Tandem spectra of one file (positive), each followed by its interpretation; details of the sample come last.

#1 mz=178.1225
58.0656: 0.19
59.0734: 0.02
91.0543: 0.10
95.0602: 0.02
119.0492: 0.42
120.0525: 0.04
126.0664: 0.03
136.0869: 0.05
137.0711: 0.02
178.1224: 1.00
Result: Composition C11H16NO+; not identified further. Estimated probability 1.00. Elutes at 6.8 min.
Peak formulas, by exact mass: 58.0656 = C3H8N+ | 91.0543 = C7H7+ (loss of C4H9NO) | 119.0492 = C8H7O+ (loss of C3H9N) | 178.1224 = C11H16NO+ precursor
Ranked candidates for C11H16NO [M]+: (2-formylphenyl)methyl-trimethylazanium, C[N+](C)(C)Cc1ccccc1C=O 8% | (3-formylphenyl)methyl-trimethylazanium, C[N+](C)(C)Cc1cccc(C=O)c1 5% | something else 87%

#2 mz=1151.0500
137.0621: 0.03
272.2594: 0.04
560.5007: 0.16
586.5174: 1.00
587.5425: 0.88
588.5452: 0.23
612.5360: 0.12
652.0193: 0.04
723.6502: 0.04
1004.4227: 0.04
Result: Unknown. Elutes at 7.1 min.

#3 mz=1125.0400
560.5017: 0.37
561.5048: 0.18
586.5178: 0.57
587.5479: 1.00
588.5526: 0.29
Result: Unassigned. Elutes at 7.0 min.

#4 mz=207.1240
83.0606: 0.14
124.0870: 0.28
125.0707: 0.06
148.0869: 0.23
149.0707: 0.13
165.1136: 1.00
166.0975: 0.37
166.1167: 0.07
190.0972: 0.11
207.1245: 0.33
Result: Composition C10H15N4O+; not identified further. Estimated probability 0.95. Elutes at 7.0 min.
Peak formulas, by exact mass: 83.0606 = C4H7N2+ | 124.0870 = C6H10N3+ (loss of C4H5NO) | 125.0707 = C6H9N2O+ (loss of C4H6N2) | 148.0869 = C8H10N3+ (loss of C2H5NO) | 149.0707 = C8H9N2O+ (loss of C2H6N2) | 165.1136 = C8H13N4+ (loss of C2H2O) | 166.0975 = C8H12N3O+ (loss of C2H3N) | 190.0972 = C10H12N3O+ (loss of NH3) | 207.1245 = C10H15N4O+ precursor

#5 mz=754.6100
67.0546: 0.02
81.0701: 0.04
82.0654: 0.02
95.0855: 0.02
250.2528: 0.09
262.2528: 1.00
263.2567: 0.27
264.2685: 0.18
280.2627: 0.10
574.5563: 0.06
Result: Not annotated. Elutes at 6.8 min.

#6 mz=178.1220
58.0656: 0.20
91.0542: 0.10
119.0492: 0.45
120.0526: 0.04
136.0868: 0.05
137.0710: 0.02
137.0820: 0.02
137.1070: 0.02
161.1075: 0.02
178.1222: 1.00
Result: Composition C11H16NO+; not identified further. Estimated probability 1.00. Elutes at 7.0 min.
Peak formulas, by exact mass: 58.0656 = C3H8N+ | 91.0542 = C7H7+ (loss of C4H9NO) | 119.0492 = C8H7O+ (loss of C3H9N) | 178.1222 = C11H16NO+ precursor
Ranked candidates for C11H16NO [M]+: (2-formylphenyl)methyl-trimethylazanium, C[N+](C)(C)Cc1ccccc1C=O 8% | (3-formylphenyl)methyl-trimethylazanium, C[N+](C)(C)Cc1cccc(C=O)c1 5% | something else 87%

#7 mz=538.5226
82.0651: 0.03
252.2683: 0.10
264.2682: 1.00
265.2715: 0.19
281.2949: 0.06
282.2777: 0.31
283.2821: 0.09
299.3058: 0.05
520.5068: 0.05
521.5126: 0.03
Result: [M+H]+ of Cer 18:1;O2/16:0, C34H67NO3; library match, given at the level the spectrum supports. Double-bond positions are not determined. Belongs to ceramide. Elutes at 6.9 min.
Peak formulas, by exact mass: 82.0651 = C5H8N+ | 252.2683 = C17H34N+ | 264.2682 = C18H34N+ | 520.5068 = C34H66NO2+ (loss of H2O)

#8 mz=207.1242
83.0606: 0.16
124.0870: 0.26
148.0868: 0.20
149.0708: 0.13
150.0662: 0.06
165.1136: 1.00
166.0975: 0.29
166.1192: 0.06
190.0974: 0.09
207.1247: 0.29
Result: C10H15N4O+; most likely C10H14N4O as [M+H]+. No structure assigned. Estimated probability 0.78. Elutes at 6.8 min.
Peak formulas, by exact mass: 83.0606 = C4H7N2+ | 124.0870 = C6H10N3+ (loss of C4H5NO) | 148.0868 = C8H10N3+ (loss of C2H5NO) | 149.0708 = C8H9N2O+ (loss of C2H6N2) | 150.0662 = C7H8N3O+ (loss of C3H7N) | 165.1136 = C8H13N4+ (loss of C2H2O) | 166.0975 = C8H12N3O+ (loss of C2H3N) | 190.0974 = C10H12N3O+ (loss of NH3) | 207.1247 = C10H15N4O+ precursor

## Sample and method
Sample origin: Homo sapiens
Instrument: Q Exactive
Method: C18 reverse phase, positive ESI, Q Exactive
Time: day 6
Material: feces
Extract: ethanol-water (9:1)
